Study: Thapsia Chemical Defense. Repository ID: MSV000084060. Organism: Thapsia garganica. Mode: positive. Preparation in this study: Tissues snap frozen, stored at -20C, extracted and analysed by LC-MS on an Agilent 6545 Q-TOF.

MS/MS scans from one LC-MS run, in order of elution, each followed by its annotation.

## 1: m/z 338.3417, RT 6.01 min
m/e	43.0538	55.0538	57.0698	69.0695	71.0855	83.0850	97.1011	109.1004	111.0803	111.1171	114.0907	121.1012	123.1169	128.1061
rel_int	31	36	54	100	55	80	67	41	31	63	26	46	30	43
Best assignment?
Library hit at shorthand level: FA 22:1 amide | C22H43NO | [M+H]+.
Fragment ions: 128.1061 C7H14NO+ | 123.1169 C9H15+ | 121.1012 C9H13+ | 114.0907 C6H12NO+ | 111.1171 C8H15+ | 111.0803 C7H11O+ | 109.1004 C8H13+ | 97.1011 C7H13+ | 83.0850 C6H11+ | 71.0855 C5H11+ | 69.0695 C5H9+ | 57.0698 C4H9+ | 55.0538 C4H7+

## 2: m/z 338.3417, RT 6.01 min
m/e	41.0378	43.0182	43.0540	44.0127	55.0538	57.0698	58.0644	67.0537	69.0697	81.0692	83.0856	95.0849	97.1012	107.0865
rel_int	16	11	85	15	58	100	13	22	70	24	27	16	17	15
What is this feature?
The ion is C22H44NO+.
Fragment ions: 97.1012 C7H13+ | 95.0849 C7H11+ | 83.0856 C6H11+ | 81.0692 C6H9+ | 69.0697 C5H9+ | 67.0537 C5H7+ | 58.0644 C3H8N+ | 57.0698 C4H9+ | 55.0538 C4H7+ | 44.0127 CH2NO+ | 43.0540 C3H7+ | 43.0182 C2H3O+ | 41.0378 C3H5+

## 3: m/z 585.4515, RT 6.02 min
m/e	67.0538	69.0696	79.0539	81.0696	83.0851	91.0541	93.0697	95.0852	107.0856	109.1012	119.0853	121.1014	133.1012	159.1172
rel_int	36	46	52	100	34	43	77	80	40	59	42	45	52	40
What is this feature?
The ion is C37H61O5+.
Fragment ions: 159.1172 C12H15+ | 133.1012 C10H13+ | 121.1014 C9H13+ | 119.0853 C9H11+ | 109.1012 C8H13+ | 107.0856 C8H11+ | 95.0852 C7H11+ | 93.0697 C7H9+ | 91.0541 C7H7+ | 83.0851 C6H11+ | 81.0696 C6H9+ | 79.0539 C6H7+ | 69.0696 C5H9+ | 67.0538 C5H7+

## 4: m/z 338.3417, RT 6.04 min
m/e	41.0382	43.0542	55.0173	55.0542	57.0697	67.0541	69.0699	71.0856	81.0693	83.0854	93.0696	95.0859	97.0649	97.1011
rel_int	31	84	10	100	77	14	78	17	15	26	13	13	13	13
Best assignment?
The ion is C22H44NO+.
Fragment ions: 97.1011 C7H13+ | 97.0649 C6H9O+ | 95.0859 C7H11+ | 93.0696 C7H9+ | 83.0854 C6H11+ | 81.0693 C6H9+ | 71.0856 C5H11+ | 69.0699 C5H9+ | 67.0541 C5H7+ | 57.0697 C4H9+ | 55.0542 C4H7+ | 55.0173 C3H3O+ | 43.0542 C3H7+ | 41.0382 C3H5+

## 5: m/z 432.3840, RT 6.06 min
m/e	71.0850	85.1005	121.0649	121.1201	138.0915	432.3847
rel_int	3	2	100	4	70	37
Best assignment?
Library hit: CCCCCCCCCCCCCCCCCCCC(=O)NCCc1ccc(O)cc1; C28H49NO2; [M+H]+. Chain, branch and double-bond positions are not determined.
Fragment ions: 432.3847 precursor | 138.0915 C8H12NO+ | 121.0649 C8H9O+ | 85.1005 C6H13+ | 71.0850 C5H11+

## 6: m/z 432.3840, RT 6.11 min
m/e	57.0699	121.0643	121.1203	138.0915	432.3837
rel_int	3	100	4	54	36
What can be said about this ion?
[M+H]+ of C28H49NO2; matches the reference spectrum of CCCCCCCCCCCCCCCCCCCC(=O)NCCc1ccc(O)cc1. Chain isomers are possible.
Fragment ions: 432.3837 precursor | 138.0915 C8H12NO+ | 121.0643 C8H9O+ | 57.0699 C4H9+

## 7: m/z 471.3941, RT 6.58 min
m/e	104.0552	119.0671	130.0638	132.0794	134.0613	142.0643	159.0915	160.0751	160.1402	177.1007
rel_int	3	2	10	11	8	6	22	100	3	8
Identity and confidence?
[M+H]+ of C30H50N2O2: N-arachinoyl-5-hydroxytryptamide, CCCCCCCCCCCCCCCCCCCC(=O)NCCc1c[nH]c2ccc(O)cc12, or an isomer much like it.
Fragment ions: 177.1007 C10H13N2O+ | 160.0751 C10H10NO+ | 159.0915 C10H11N2+ | 142.0643 C10H8N+ | 132.0794 C9H10N+ | 130.0638 C9H8N+
Chance of each structure for C30H50N2O2 [M+H]+: N-arachinoyl-5-hydroxytryptamide, CCCCCCCCCCCCCCCCCCCC(=O)NCCc1c[nH]c2ccc(O)cc12 90% | other 10%

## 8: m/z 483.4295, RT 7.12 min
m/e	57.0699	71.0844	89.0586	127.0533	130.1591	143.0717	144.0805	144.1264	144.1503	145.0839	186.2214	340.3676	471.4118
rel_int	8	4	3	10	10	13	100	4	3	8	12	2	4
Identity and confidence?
[M+H]+ of C32H54N2O: Tryptamide 482.4, CCCCCCCCCCCCCCCCCCCCCC(=O)NCCc1c[nH]c2ccccc12, or an isomer much like it.
Fragment ions: 186.2214 C12H28N+ | 144.0805 C10H10N+ | 143.0717 C10H9N+• | 130.1591 C8H20N+ | 127.0533 C10H7+ | 57.0699 C4H9+
Chance of each structure for C32H54N2O [M+H]+: Tryptamide 482.4, CCCCCCCCCCCCCCCCCCCCCC(=O)NCCc1c[nH]c2ccccc12 95% | other 5%

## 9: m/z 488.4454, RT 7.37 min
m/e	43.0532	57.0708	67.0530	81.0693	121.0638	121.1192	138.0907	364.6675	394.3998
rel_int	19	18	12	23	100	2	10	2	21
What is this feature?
The ion is C32H58NO2+.
Fragment ions: 138.0907 C8H12NO+ | 121.0638 C8H9O+ | 81.0693 C6H9+ | 67.0530 C5H7+ | 57.0708 C4H9+ | 43.0532 C3H7+

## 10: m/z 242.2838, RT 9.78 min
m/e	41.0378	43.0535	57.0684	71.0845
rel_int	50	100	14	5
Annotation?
The ion is C16H36N+.
Fragment ions: 71.0845 C5H11+ | 43.0535 C3H7+ | 41.0378 C3H5+

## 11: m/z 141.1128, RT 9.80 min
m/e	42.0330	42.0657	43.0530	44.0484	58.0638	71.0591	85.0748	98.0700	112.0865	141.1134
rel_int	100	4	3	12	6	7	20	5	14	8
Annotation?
Putatively Methenamine (C6H12N4, [M+H]+): C1N2CN3CN1CN(C2)C3.
Fragment ions: 141.1134 precursor | 112.0865 C5H10N3+ (loss of CH3N) | 98.0700 C4H8N3+ (loss of C2H5N) | 85.0748 C4H9N2+ (loss of C2H4N2) | 71.0591 C3H7N2+ (loss of C3H6N2) | 58.0638 C3H8N+ (loss of C3H5N3) | 44.0484 C2H6N+ (loss of C4H7N3) | 42.0330 C2H4N+ (loss of C4H9N3)
